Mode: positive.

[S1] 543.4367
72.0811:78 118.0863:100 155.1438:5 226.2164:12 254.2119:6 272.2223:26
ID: Ion formula C30H59N2O6+; adduct and structure open. Likely class: Carboxylic acids and derivatives. Confidence 1.00. Retention time: 346 s.
Structure candidates for C15H29NO3 [2M+H]+, most likely first: 2-(decanoylamino)pentanoic acid, CCCCCCCCCC(=O)NC(CCC)C(=O)O, p=28%; Val-C10:0, CCCCCCCCCC(=O)NC(C(=O)O)C(C)C (in silico), p=5%; other, p=67%
Peak assignments: 72.0811: C4H10N+; 118.0863: C5H12NO2+; 155.1438: C10H19O+; 226.2164: C14H28NO+; 254.2119: C15H28NO2+; 272.2223: C15H30NO3+

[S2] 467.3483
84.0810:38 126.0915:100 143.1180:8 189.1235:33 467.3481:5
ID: Ion formula probably C26H47N2O5+. Likely class: Carboxylic acids and derivatives. Confidence 0.89. Retention time: 346 s.
Peak assignments: 84.0810: C5H10N+; 126.0915: C7H12NO+; 143.1180: C7H15N2O+; 189.1235: C8H17N2O3+; 467.3481: C26H47N2O5+ precursor

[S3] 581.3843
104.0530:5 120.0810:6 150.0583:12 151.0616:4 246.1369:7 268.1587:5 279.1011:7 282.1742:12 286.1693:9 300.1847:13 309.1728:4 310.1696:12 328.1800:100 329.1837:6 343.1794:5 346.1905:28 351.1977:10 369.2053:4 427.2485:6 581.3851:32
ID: No annotation. Retention time: 347 s.

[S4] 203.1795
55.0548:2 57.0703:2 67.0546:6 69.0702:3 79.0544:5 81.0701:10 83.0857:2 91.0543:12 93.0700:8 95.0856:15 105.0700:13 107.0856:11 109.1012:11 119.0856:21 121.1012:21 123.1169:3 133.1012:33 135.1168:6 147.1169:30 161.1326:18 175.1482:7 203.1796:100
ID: Ion formula C15H23+; adduct and structure open. Confidence 1.00. Retention time: 347 s.
Peak assignments: 55.0548: C4H7+ (loss of C11H16); 57.0703: C4H9+ (loss of C11H14); 67.0546: C5H7+ (loss of C10H16); 69.0702: C5H9+ (loss of C10H14); 79.0544: C6H7+ (loss of C9H16); 81.0701: C6H9+ (loss of C9H14); 83.0857: C6H11+ (loss of C9H12); 91.0543: C7H7+ (loss of C8H16); 93.0700: C7H9+ (loss of C8H14); 95.0856: C7H11+ (loss of C8H12); 105.0700: C8H9+ (loss of C7H14); 107.0856: C8H11+ (loss of C7H12); 109.1012: C8H13+ (loss of C7H10); 119.0856: C9H11+ (loss of C6H12); 121.1012: C9H13+ (loss of C6H10); 123.1169: C9H15+ (loss of C6H8); 133.1012: C10H13+ (loss of C5H10); 135.1168: C10H15+ (loss of C5H8); 147.1169: C11H15+ (loss of C4H8); 161.1326: C12H17+ (loss of C3H6); 175.1482: C13H19+ (loss of C2H4); 203.1796: C15H23+ precursor

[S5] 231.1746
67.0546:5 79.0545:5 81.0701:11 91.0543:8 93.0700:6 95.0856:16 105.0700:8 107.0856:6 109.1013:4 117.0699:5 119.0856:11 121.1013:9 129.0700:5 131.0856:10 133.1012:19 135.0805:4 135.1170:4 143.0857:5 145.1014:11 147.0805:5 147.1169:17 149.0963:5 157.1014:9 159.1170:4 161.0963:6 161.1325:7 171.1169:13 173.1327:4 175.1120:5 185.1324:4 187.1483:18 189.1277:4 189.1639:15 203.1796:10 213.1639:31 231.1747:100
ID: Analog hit: 5-hydroxyculmorin | CC1(C)C(O)CCC2(C)C3C(O)CC2(C)C(O)C31 | [M+H-2H2O]+ | delta +12.0000 | +C. That gives C16H23O+. Retention time: 349 s.
Peak assignments: 67.0546: C5H7+ (loss of C11H16O); 79.0545: C6H7+ (loss of C10H16O); 81.0701: C6H9+ (loss of C10H14O); 91.0543: C7H7+ (loss of C9H16O); 93.0700: C7H9+ (loss of C9H14O); 95.0856: C7H11+ (loss of C9H12O); 105.0700: C8H9+ (loss of C8H14O); 107.0856: C8H11+ (loss of C8H12O); 109.1013: C8H13+ (loss of C8H10O); 117.0699: C9H9+ (loss of C7H14O); 119.0856: C9H11+ (loss of C7H12O); 121.1013: C9H13+ (loss of C7H10O); 129.0700: C10H9+ (loss of C6H14O); 131.0856: C10H11+ (loss of C6H12O); 133.1012: C10H13+ (loss of C6H10O); 135.0805: C9H11O+ (loss of C7H12); 135.1170: C10H15+ (loss of C6H8O); 143.0857: C11H11+ (loss of C5H12O); 145.1014: C11H13+ (loss of C5H10O); 147.0805: C10H11O+ (loss of C6H12); 147.1169: C11H15+ (loss of C5H8O); 149.0963: C10H13O+ (loss of C6H10); 157.1014: C12H13+ (loss of C4H10O); 159.1170: C12H15+ (loss of C4H8O); 161.0963: C11H13O+ (loss of C5H10); 161.1325: C12H17+ (loss of C4H6O); 171.1169: C13H15+ (loss of C3H8O); 173.1327: C13H17+ (loss of C3H6O); 175.1120: C12H15O+ (loss of C4H8); 185.1324: C14H17+ (loss of C2H6O); 187.1483: C14H19+ (loss of C2H4O); 189.1277: C13H17O+ (loss of C3H6); 189.1639: C14H21+ (loss of C2H2O); 203.1796: C15H23+ (loss of CO); 213.1639: C16H21+ (loss of H2O); 231.1747: C16H23O+ precursor

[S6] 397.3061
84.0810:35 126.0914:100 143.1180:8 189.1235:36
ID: C22H41N2O4+; most likely C22H40N2O4 as [M+H]+. No structure assigned. Likely class: Carboxylic acids and derivatives. Confidence 0.89. Retention time: 349 s.
Peak assignments: 84.0810: C5H10N+; 126.0914: C7H12NO+; 143.1180: C7H15N2O+; 189.1235: C8H17N2O3+

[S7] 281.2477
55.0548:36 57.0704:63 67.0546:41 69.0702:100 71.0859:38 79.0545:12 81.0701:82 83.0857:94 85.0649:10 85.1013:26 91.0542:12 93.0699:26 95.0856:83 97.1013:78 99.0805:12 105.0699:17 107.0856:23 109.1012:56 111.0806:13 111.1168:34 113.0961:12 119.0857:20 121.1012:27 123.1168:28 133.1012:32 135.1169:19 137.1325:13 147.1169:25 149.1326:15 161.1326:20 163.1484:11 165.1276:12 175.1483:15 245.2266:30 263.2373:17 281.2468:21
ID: Ion formula C18H33O2+; adduct and structure open. Likely class: Fatty Acyls. Confidence 1.00. Retention time: 351 s.
Peak assignments: 55.0548: C4H7+; 57.0704: C4H9+; 67.0546: C5H7+; 69.0702: C5H9+; 71.0859: C5H11+; 79.0545: C6H7+; 81.0701: C6H9+; 83.0857: C6H11+ (loss of C12H22O2); 85.0649: C5H9O+ (loss of C13H24O); 85.1013: C6H13+ (loss of C12H20O2); 91.0542: C7H7+ (loss of C11H26O2); 93.0699: C7H9+ (loss of C11H24O2); 95.0856: C7H11+ (loss of C11H22O2); 97.1013: C7H13+ (loss of C11H20O2); 99.0805: C6H11O+ (loss of C12H22O); 105.0699: C8H9+ (loss of C10H24O2); 107.0856: C8H11+ (loss of C10H22O2); 109.1012: C8H13+ (loss of C10H20O2); 111.0806: C7H11O+ (loss of C11H22O); 111.1168: C8H15+ (loss of C10H18O2); 113.0961: C7H13O+ (loss of C11H20O); 119.0857: C9H11+ (loss of C9H22O2); 121.1012: C9H13+ (loss of C9H20O2); 123.1168: C9H15+ (loss of C9H18O2); 133.1012: C10H13+ (loss of C8H20O2); 135.1169: C10H15+ (loss of C8H18O2); 137.1325: C10H17+ (loss of C8H16O2); 147.1169: C11H15+ (loss of C7H18O2); 149.1326: C11H17+ (loss of C7H16O2); 163.1484: C12H19+ (loss of C6H14O2); 165.1276: C11H17O+ (loss of C7H16O); 245.2266: C18H29+ (loss of 2 H2O); 263.2373: C18H31O+ (loss of H2O); 281.2468: C18H33O2+ precursor

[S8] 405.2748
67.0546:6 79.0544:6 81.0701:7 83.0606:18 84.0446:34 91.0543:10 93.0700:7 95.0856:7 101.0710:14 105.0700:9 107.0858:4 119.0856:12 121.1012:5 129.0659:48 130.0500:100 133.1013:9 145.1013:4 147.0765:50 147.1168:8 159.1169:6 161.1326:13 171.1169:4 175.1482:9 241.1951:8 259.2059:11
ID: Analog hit: FA 18:3 amide of glutamine | [M+H]+ | delta -2.0157 | -H2. That gives C23H36N2O4 ([M+H]+). Probably two fewer hydrogens (one more ring or double bond); the site is not known. The scaffold is a hypothesis. Retention time: 351 s.
Peak assignments: 79.0544: C6H7+; 81.0701: C6H9+; 83.0606: C4H7N2+; 84.0446: C4H6NO+; 91.0543: C7H7+; 93.0700: C7H9+; 95.0856: C7H11+; 101.0710: C4H9N2O+; 105.0700: C8H9+; 107.0858: C8H11+; 119.0856: C9H11+; 121.1012: C9H13+; 129.0659: C5H9N2O2+; 130.0500: C5H8NO3+; 133.1013: C10H13+; 145.1013: C11H13+; 147.0765: C5H11N2O3+; 147.1168: C11H15+; 159.1169: C12H15+; 161.1326: C12H17+; 171.1169: C13H15+; 175.1482: C13H19+; 241.1951: C18H25+ (loss of C5H12N2O4); 259.2059: C18H27O+ (loss of C5H10N2O3)

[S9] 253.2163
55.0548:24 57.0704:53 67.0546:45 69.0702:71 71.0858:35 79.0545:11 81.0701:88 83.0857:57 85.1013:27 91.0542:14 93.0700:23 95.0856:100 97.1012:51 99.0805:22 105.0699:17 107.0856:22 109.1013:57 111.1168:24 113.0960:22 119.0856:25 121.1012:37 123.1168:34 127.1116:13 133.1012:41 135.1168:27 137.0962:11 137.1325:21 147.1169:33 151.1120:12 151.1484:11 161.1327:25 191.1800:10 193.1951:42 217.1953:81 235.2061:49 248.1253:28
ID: Ion formula C16H29O2+; adduct and structure open. Likely class: Fatty Acyls. Confidence 1.00. Retention time: 351 s.
Peak assignments: 55.0548: C4H7+ (loss of C12H22O2); 57.0704: C4H9+ (loss of C12H20O2); 67.0546: C5H7+ (loss of C11H22O2); 69.0702: C5H9+ (loss of C11H20O2); 71.0858: C5H11+ (loss of C11H18O2); 79.0545: C6H7+ (loss of C10H22O2); 81.0701: C6H9+ (loss of C10H20O2); 83.0857: C6H11+ (loss of C10H18O2); 85.1013: C6H13+ (loss of C10H16O2); 91.0542: C7H7+ (loss of C9H22O2); 93.0700: C7H9+ (loss of C9H20O2); 95.0856: C7H11+ (loss of C9H18O2); 97.1012: C7H13+ (loss of C9H16O2); 99.0805: C6H11O+ (loss of C10H18O); 105.0699: C8H9+ (loss of C8H20O2); 107.0856: C8H11+ (loss of C8H18O2); 109.1013: C8H13+ (loss of C8H16O2); 111.1168: C8H15+ (loss of C8H14O2); 113.0960: C7H13O+ (loss of C9H16O); 119.0856: C9H11+ (loss of C7H18O2); 121.1012: C9H13+ (loss of C7H16O2); 123.1168: C9H15+ (loss of C7H14O2); 127.1116: C8H15O+ (loss of C8H14O); 133.1012: C10H13+ (loss of C6H16O2); 135.1168: C10H15+ (loss of C6H14O2); 137.0962: C9H13O+ (loss of C7H16O); 137.1325: C10H17+ (loss of C6H12O2); 151.1120: C10H15O+ (loss of C6H14O); 151.1484: C11H19+ (loss of C5H10O2); 191.1800: C14H23+ (loss of C2H6O2); 193.1951: C14H25+ (loss of C2H4O2); 217.1953: C16H25+ (loss of 2 H2O); 235.2061: C16H27O+ (loss of H2O)

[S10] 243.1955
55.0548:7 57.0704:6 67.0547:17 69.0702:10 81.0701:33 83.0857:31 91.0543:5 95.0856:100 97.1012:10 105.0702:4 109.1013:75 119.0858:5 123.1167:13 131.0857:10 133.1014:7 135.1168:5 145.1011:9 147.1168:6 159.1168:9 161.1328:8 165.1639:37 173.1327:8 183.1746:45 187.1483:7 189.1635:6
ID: Ion formula C14H27O3+; adduct and structure open. Confidence 1.00. Retention time: 352 s.
Structure candidates for C14H26O3 [M+H]+, most likely first: [(Z)-12-hydroxydodec-9-enyl] acetate, CC(=O)OCCCCCCCCC=CCCO, p=15%; other, p=85%
Peak assignments: 55.0548: C4H7+ (loss of C10H20O3); 57.0704: C4H9+ (loss of C10H18O3); 67.0547: C5H7+ (loss of C9H20O3); 69.0702: C5H9+ (loss of C9H18O3); 81.0701: C6H9+ (loss of C8H18O3); 83.0857: C6H11+ (loss of C8H16O3); 91.0543: C7H7+ (loss of C7H20O3); 95.0856: C7H11+ (loss of C7H16O3); 97.1012: C7H13+ (loss of C7H14O3); 105.0702: C8H9+ (loss of C6H18O3); 109.1013: C8H13+ (loss of C6H14O3); 119.0858: C9H11+ (loss of C5H16O3); 123.1167: C9H15+ (loss of C5H12O3); 131.0857: C10H11+ (loss of C4H16O3); 133.1014: C10H13+ (loss of C4H14O3); 145.1011: C11H13+ (loss of C3H14O3); 147.1168: C11H15+ (loss of C3H12O3); 159.1168: C12H15+ (loss of C2H12O3); 161.1328: C12H17+ (loss of C2H10O3); 165.1639: C12H21+ (loss of C2H6O3); 173.1327: C13H17+ (loss of CH10O3); 183.1746: C12H23O+ (loss of C2H4O2); 189.1635: C14H21+ (loss of 3 H2O)

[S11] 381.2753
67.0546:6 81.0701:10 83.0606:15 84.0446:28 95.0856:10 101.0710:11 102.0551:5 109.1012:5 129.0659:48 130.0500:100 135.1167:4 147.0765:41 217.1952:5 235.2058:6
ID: Ion formula C21H37N2O4+; adduct and structure open. Likely class: Carboxylic acids and derivatives. Confidence 0.98. Retention time: 353 s.
Peak assignments: 67.0546: C5H7+; 81.0701: C6H9+; 83.0606: C4H7N2+; 84.0446: C4H6NO+; 95.0856: C7H11+; 101.0710: C4H9N2O+; 102.0551: C4H8NO2+; 109.1012: C8H13+; 129.0659: C5H9N2O2+; 130.0500: C5H8NO3+; 135.1167: C10H15+; 147.0765: C5H11N2O3+; 217.1952: C16H25+ (loss of C5H12N2O4); 235.2058: C16H27O+ (loss of C5H10N2O3)

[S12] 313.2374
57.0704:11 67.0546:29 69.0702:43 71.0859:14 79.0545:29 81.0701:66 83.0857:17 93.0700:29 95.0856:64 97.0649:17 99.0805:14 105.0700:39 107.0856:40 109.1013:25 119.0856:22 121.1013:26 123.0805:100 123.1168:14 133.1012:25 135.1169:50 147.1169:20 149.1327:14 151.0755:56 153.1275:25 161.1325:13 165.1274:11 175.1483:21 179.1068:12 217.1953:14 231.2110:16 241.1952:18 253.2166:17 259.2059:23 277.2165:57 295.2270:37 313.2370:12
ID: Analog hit: FA 18:2;O | [M+H]+ | delta +15.9949 | +O. That gives C18H32O4 ([M+H]+). Treat the relationship as a lead only. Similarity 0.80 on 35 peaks. Retention time: 354 s.
Peak assignments: 57.0704: C4H9+; 67.0546: C5H7+; 69.0702: C5H9+; 71.0859: C5H11+; 79.0545: C6H7+; 81.0701: C6H9+; 83.0857: C6H11+; 93.0700: C7H9+; 95.0856: C7H11+; 97.0649: C6H9O+; 99.0805: C6H11O+; 105.0700: C8H9+; 107.0856: C8H11+; 109.1013: C8H13+; 119.0856: C9H11+ (loss of C9H22O4); 121.1013: C9H13+ (loss of C9H20O4); 123.0805: C8H11O+ (loss of C10H22O3); 123.1168: C9H15+ (loss of C9H18O4); 133.1012: C10H13+ (loss of C8H20O4); 135.1169: C10H15+ (loss of C8H18O4); 147.1169: C11H15+ (loss of C7H18O4); 149.1327: C11H17+ (loss of C7H16O4); 151.0755: C9H11O2+ (loss of C9H22O2); 153.1275: C10H17O+ (loss of C8H16O3); 161.1325: C12H17+ (loss of C6H16O4); 165.1274: C11H17O+ (loss of C7H16O3); 259.2059: C18H27O+ (loss of 3 H2O); 277.2165: C18H29O2+ (loss of 2 H2O); 295.2270: C18H31O3+ (loss of H2O); 313.2370: C18H33O4+ precursor

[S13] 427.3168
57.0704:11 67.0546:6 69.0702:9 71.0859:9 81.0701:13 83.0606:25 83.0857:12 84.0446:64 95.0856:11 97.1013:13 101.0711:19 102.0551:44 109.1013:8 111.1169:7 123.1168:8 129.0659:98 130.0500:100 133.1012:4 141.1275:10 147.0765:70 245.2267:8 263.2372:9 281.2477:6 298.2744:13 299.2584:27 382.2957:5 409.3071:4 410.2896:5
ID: C23H43N2O5+; most likely C23H42N2O5 as [M+H]+. No structure assigned. Likely class: Carboxylic acids and derivatives. Confidence 0.93. Retention time: 354 s.
Peak assignments: 57.0704: C4H9+; 67.0546: C5H7+; 69.0702: C5H9+; 71.0859: C5H11+; 81.0701: C6H9+; 83.0606: C4H7N2+; 83.0857: C6H11+; 84.0446: C4H6NO+; 95.0856: C7H11+; 97.1013: C7H13+; 101.0711: C4H9N2O+; 102.0551: C4H8NO2+; 109.1013: C8H13+; 111.1169: C8H15+; 123.1168: C9H15+; 129.0659: C5H9N2O2+; 130.0500: C5H8NO3+; 133.1012: C10H13+; 141.1275: C9H17O+; 147.0765: C5H11N2O3+; 245.2267: C18H29+ (loss of C5H14N2O5); 263.2372: C18H31O+ (loss of C5H12N2O4); 281.2477: C18H33O2+ (loss of C5H10N2O3); 298.2744: C18H36NO2+ (loss of C5H7NO3); 299.2584: C18H35O3+ (loss of C5H8N2O2); 382.2957: C22H40NO4+ (loss of CH3NO); 409.3071: C23H41N2O4+ (loss of H2O); 410.2896: C23H40NO5+ (loss of NH3)

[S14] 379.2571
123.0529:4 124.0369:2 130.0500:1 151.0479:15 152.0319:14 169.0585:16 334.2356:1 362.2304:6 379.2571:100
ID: Level 2: Gln-C14:0 | C19H36N2O4 | [M+Na]+ | CCCCCCCCCCCCCC(=O)NC(CCC(N)=O)C(=O)O Chain isomers are possible. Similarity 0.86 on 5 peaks. Retention time: 357 s.
Peak assignments: 123.0529: C4H8N2NaO+; 124.0369: C4H7NNaO2+; 151.0479: C5H8N2NaO2+; 152.0319: C5H7NNaO3+; 169.0585: C5H10N2NaO3+; 379.2571: C19H36N2NaO4+ precursor

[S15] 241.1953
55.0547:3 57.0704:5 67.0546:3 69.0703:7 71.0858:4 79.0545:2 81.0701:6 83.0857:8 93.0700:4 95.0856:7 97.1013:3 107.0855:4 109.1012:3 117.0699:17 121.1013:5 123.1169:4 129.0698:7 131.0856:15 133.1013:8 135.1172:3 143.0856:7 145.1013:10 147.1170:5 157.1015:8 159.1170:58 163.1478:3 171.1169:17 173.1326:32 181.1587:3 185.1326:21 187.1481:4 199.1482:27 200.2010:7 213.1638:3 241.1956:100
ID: Ion formula C18H25+; adduct and structure open. Confidence 0.99. Possibly an in-source product of S12. Retention time: 357 s.
Peak assignments: 55.0547: C4H7+ (loss of C14H18); 57.0704: C4H9+ (loss of C14H16); 67.0546: C5H7+ (loss of C13H18); 69.0703: C5H9+ (loss of C13H16); 71.0858: C5H11+ (loss of C13H14); 79.0545: C6H7+ (loss of C12H18); 81.0701: C6H9+ (loss of C12H16); 83.0857: C6H11+ (loss of C12H14); 93.0700: C7H9+ (loss of C11H16); 95.0856: C7H11+ (loss of C11H14); 97.1013: C7H13+ (loss of C11H12); 107.0855: C8H11+ (loss of C10H14); 109.1012: C8H13+ (loss of C10H12); 117.0699: C9H9+ (loss of C9H16); 121.1013: C9H13+ (loss of C9H12); 123.1169: C9H15+ (loss of C9H10); 129.0698: C10H9+ (loss of C8H16); 131.0856: C10H11+ (loss of C8H14); 133.1013: C10H13+ (loss of C8H12); 135.1172: C10H15+ (loss of C8H10); 143.0856: C11H11+ (loss of C7H14); 145.1013: C11H13+ (loss of C7H12); 147.1170: C11H15+ (loss of C7H10); 157.1015: C12H13+ (loss of C6H12); 159.1170: C12H15+ (loss of C6H10); 163.1478: C12H19+ (loss of C6H6); 171.1169: C13H15+ (loss of C5H10); 173.1326: C13H17+ (loss of C5H8); 185.1326: C14H17+ (loss of C4H8); 187.1481: C14H19+ (loss of C4H6); 199.1482: C15H19+ (loss of C3H6); 213.1638: C16H21+ (loss of C2H4); 241.1956: C18H25+ precursor

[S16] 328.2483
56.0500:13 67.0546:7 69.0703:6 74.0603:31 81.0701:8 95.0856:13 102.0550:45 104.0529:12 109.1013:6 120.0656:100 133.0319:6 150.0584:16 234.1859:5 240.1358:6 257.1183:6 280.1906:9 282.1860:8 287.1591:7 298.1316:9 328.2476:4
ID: C18H34NO4+; most likely C18H33NO4 as [M+H]+. No structure assigned. Likely class: Carboxylic acids and derivatives. Confidence 0.89. Retention time: 358 s.
Peak assignments: 56.0500: C3H6N+; 67.0546: C5H7+; 69.0703: C5H9+; 74.0603: C3H8NO+; 81.0701: C6H9+; 95.0856: C7H11+; 102.0550: C4H8NO2+; 109.1013: C8H13+; 120.0656: C4H10NO3+; 234.1859: C15H24NO+ (loss of C3H10O3); 280.1906: C16H26NO3+ (loss of C2H8O); 328.2476: C18H34NO4+ precursor

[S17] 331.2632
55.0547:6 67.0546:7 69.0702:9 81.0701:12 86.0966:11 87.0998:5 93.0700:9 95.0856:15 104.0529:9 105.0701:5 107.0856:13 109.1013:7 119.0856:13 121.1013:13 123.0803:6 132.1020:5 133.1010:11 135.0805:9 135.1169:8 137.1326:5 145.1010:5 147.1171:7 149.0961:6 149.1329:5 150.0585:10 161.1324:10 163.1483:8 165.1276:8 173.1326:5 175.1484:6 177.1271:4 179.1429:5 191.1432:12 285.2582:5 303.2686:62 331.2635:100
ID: Precursor ion composition C22H35O2+; no structure assigned. Retention time: 358 s.
Peak assignments: 55.0547: C4H7+; 67.0546: C5H7+; 69.0702: C5H9+; 81.0701: C6H9+; 93.0700: C7H9+; 95.0856: C7H11+; 105.0701: C8H9+; 107.0856: C8H11+; 109.1013: C8H13+; 119.0856: C9H11+; 121.1013: C9H13+; 123.0803: C8H11O+; 133.1010: C10H13+ (loss of C12H22O2); 135.0805: C9H11O+ (loss of C13H24O); 135.1169: C10H15+ (loss of C12H20O2); 137.1326: C10H17+ (loss of C12H18O2); 145.1010: C11H13+ (loss of C11H22O2); 147.1171: C11H15+ (loss of C11H20O2); 149.0961: C10H13O+ (loss of C12H22O); 149.1329: C11H17+ (loss of C11H18O2); 161.1324: C12H17+ (loss of C10H18O2); 163.1483: C12H19+ (loss of C10H16O2); 165.1276: C11H17O+ (loss of C11H18O); 173.1326: C13H17+ (loss of C9H18O2); 175.1484: C13H19+ (loss of C9H16O2); 177.1271: C12H17O+ (loss of C10H18O); 179.1429: C12H19O+ (loss of C10H16O); 191.1432: C13H19O+ (loss of C9H16O); 285.2582: C21H33+ (loss of CH2O2); 303.2686: C21H35O+ (loss of CO); 331.2635: C22H35O2+ precursor

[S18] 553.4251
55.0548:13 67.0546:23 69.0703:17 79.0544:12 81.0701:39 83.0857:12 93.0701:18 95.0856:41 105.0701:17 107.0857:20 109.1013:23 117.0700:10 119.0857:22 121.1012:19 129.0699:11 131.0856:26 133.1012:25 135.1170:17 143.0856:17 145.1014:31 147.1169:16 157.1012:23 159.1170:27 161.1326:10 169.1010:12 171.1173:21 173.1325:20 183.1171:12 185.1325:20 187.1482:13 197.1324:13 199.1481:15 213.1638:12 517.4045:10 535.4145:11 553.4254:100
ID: Ion formula probably C36H57O4+. Confidence 0.52. Retention time: 359 s.
Peak assignments: 55.0548: C4H7+; 67.0546: C5H7+; 69.0703: C5H9+; 79.0544: C6H7+; 81.0701: C6H9+; 83.0857: C6H11+; 93.0701: C7H9+; 95.0856: C7H11+; 105.0701: C8H9+; 107.0857: C8H11+; 109.1013: C8H13+; 117.0700: C9H9+; 119.0857: C9H11+; 121.1012: C9H13+; 129.0699: C10H9+; 131.0856: C10H11+; 133.1012: C10H13+; 135.1170: C10H15+; 143.0856: C11H11+; 145.1014: C11H13+; 147.1169: C11H15+; 157.1012: C12H13+; 159.1170: C12H15+; 161.1326: C12H17+; 169.1010: C13H13+; 171.1173: C13H15+; 173.1325: C13H17+; 183.1171: C14H15+; 185.1325: C14H17+; 187.1482: C14H19+; 197.1324: C15H17+; 199.1481: C15H19+; 213.1638: C16H21+; 517.4045: C36H53O2+ (loss of 2 H2O); 535.4145: C36H55O3+ (loss of H2O); 553.4254: C36H57O4+ precursor

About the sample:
Species named by the depositors: Bacteria
Acquired on: Q Exactive
Strain: JB182
Title: Cheese culture extracts 20190516
Keywords: cheese, bacteria, siderophore
Repository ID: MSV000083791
